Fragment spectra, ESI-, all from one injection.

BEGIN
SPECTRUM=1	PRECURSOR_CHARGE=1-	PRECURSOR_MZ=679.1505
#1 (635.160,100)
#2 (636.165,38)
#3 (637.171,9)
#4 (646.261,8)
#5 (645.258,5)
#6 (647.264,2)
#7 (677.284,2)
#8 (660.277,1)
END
The ion is C30H31O18-. Elutes at 2933 s. Collision energy 35.
Peak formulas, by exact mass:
  635.160 C29H31O16- loss of CO2
Ranked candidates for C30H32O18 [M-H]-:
  Kaempferol 3-(6G-malonylneohesperidoside), CC1OC(OC2C(Oc3c(-c4ccc(O)cc4)oc4cc(O)cc(O)c4c3=O)OC(COC(=O)CC(=O)O)C(O)C2O)C(O)C(O)C1O: 0.10
  Luteolin 7-(6''-malonylneohesperidoside), CC1OC(OC2C(Oc3cc(O)c4c(=O)cc(-c5ccc(O)c(O)c5)oc4c3)OC(COC(=O)CC(=O)O)C(O)C2O)C(O)C(O)C1O: 0.04
  none of these: 0.86

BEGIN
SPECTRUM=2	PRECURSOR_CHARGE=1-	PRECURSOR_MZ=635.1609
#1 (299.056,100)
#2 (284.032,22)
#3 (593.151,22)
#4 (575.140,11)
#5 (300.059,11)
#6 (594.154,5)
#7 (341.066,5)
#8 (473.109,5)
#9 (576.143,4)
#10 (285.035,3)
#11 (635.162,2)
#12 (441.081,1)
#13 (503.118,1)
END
The ion is C29H31O16-. Elutes at 2939 s. Collision energy 35.
Peak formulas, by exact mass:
  284.032 C15H8O6-•
  299.056 C16H11O6-
  341.066 C18H13O7-
  473.109 C23H21O11- loss of C6H10O5
  575.140 C27H27O14- loss of C2H4O2
  593.151 C27H29O15- loss of C2H2O
  635.162 precursor

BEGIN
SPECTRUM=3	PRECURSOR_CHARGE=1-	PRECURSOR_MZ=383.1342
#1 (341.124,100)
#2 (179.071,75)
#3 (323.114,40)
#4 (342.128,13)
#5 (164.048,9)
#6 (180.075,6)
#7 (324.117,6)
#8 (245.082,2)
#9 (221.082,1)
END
The ion is C18H23O9-. Elutes at 2944 s. Collision energy 35.
Peak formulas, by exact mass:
  179.071 C10H11O3-
  323.114 C16H19O7- loss of C2H4O2
  341.124 C16H21O8- loss of C2H2O

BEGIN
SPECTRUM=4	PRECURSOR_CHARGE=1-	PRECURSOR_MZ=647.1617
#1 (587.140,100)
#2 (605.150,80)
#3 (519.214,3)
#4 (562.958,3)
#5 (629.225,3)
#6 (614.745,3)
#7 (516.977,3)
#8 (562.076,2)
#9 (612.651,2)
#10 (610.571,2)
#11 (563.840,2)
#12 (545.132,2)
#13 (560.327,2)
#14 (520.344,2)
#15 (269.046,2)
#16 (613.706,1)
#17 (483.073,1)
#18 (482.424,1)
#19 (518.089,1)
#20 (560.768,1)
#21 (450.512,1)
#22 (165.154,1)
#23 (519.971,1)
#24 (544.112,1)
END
The ion is C30H31O16-. Elutes at 2968 s. Collision energy 35.
Peak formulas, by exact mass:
  587.140 C28H27O14- loss of C2H4O2
  605.150 C28H29O15- loss of C2H2O

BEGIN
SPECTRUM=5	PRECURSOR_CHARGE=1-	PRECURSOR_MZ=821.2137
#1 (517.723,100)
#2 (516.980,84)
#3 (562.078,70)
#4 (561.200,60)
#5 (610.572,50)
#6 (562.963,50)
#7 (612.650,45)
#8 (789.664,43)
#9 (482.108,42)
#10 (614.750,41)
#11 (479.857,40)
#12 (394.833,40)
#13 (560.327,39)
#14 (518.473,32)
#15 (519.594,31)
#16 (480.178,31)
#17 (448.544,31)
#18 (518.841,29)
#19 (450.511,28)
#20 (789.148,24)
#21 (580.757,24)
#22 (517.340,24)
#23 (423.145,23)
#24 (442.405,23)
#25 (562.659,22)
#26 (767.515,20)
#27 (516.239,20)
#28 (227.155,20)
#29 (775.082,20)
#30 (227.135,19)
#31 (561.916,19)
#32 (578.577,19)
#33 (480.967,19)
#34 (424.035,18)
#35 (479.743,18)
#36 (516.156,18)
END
Unknown. Elutes at 2977 s. Collision energy 35.

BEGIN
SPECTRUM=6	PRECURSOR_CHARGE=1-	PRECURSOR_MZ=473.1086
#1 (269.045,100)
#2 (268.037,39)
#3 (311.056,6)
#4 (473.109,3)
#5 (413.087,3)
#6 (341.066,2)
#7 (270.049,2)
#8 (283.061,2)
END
Ion C23H21O11-, likely [M-H]- of C23H22O11; structure open. Elutes at 3006 s. Collision energy 35.
Peak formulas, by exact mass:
  268.037 C15H8O5-•
  269.045 C15H9O5-
  311.056 C17H11O6- loss of C6H10O5
  473.109 precursor

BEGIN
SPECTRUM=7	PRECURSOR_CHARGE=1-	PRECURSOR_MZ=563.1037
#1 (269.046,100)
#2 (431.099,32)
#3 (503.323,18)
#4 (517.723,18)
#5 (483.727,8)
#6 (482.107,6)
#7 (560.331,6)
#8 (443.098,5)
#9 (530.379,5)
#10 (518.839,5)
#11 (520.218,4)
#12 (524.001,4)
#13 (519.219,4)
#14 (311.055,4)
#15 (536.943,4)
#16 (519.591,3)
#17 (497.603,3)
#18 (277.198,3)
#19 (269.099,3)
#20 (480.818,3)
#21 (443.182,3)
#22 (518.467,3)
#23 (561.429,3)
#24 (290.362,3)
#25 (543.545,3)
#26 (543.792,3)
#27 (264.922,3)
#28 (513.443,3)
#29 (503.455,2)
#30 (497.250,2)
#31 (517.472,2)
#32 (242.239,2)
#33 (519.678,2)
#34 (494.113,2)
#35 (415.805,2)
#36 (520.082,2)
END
The ion is C25H23O15-. Elutes at 3019 s. Collision energy 35.
Peak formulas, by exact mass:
  269.046 C15H9O5-
  311.055 C17H11O6-
  431.099 C21H19O10- loss of C4H4O5
  443.098 C22H19O10- loss of C3H4O5

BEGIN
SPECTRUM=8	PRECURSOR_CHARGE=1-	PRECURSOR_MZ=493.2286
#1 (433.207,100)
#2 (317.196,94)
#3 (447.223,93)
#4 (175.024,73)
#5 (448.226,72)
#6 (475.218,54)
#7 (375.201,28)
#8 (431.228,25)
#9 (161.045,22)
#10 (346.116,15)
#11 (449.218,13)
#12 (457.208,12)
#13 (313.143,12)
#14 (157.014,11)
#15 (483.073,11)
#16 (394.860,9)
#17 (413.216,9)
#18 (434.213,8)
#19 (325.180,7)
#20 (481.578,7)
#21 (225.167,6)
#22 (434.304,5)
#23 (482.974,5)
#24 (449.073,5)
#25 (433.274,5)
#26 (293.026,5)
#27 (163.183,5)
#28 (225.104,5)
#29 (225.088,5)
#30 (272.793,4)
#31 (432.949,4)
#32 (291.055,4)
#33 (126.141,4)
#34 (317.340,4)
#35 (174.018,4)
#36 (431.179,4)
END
The ion is C22H37O12-. Elutes at 3023 s. Collision energy 35.
Peak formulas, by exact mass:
  157.014 C6H5O5-
  161.045 C6H9O5-
  175.024 C6H7O6-
  317.196 C16H29O6- loss of C6H8O6
  325.180 C21H25O3- loss of CH12O9
  375.201 C18H31O8- loss of C4H6O4
  431.228 C21H35O9- loss of CH2O3
  433.207 C20H33O10- loss of C2H4O2
  447.223 C21H35O10- loss of CH2O2
  457.208 C22H33O10- loss of 2 H2O
  475.218 C22H35O11- loss of H2O

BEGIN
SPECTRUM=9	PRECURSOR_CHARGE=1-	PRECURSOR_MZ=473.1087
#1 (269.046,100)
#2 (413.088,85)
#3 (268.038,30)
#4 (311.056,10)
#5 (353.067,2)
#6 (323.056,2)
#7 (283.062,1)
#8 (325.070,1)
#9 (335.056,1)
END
The ion is C23H21O11-. Elutes at 3048 s. Collision energy 35.
Peak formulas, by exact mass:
  268.038 C15H8O5-•
  269.046 C15H9O5-
  311.056 C17H11O6- loss of C6H10O5
  413.088 C21H17O9- loss of C2H4O2

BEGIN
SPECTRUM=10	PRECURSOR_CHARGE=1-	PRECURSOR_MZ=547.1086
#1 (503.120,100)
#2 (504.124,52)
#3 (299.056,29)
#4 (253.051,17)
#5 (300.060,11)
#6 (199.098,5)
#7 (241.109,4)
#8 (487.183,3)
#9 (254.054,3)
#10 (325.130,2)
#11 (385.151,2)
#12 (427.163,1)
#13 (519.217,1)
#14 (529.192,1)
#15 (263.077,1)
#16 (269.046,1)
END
Ion C25H23O14-, likely [M-H]- of C25H24O14; structure open. Elutes at 3068 s. Collision energy 35.
Peak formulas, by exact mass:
  199.098 C10H15O4-
  253.051 C15H9O4-
  299.056 C16H11O6-
  503.120 C24H23O12- loss of CO2

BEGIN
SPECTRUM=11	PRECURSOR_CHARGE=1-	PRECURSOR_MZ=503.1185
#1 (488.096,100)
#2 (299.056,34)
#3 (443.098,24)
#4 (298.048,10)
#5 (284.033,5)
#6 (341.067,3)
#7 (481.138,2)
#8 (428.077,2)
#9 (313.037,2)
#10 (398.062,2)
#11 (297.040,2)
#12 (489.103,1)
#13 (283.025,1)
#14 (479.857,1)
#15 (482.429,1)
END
The ion is C24H23O12-. Elutes at 3075 s. Collision energy 35.
Peak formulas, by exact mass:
  299.056 C16H11O6-
  443.098 C22H19O10- loss of C2H4O2
  488.096 C23H20O12-•

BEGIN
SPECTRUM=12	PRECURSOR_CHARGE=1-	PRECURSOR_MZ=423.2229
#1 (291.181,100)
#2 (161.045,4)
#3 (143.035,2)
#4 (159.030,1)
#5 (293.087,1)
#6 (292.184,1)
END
Ion C19H35O10-, likely [M-H]- of C19H36O10; structure open. Elutes at 3105 s. Collision energy 35.
Peak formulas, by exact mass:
  161.045 C6H9O5-
  291.181 C14H27O6- loss of C5H8O4
Ranked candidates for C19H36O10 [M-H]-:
  CCCCCCCCOC1OC(COC2OCC(O)C(O)C2O)C(O)C(O)C1O: 0.10
  CCCCCCCCOC1OC(CO)C(O)C(O)C1OC1OCC(O)C(O)C1O: 0.04
  none of these: 0.86

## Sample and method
Listed for the study as a whole: Petroselinum crispum, blank sample
Instrument: LTQ-FT (Thermo Fisher Scientific)
Sample metadata: organism: Petroselinum crispum; cultivar: Paramount; tissue: shoot
Title: LC-MS analysis of parsley
Accession: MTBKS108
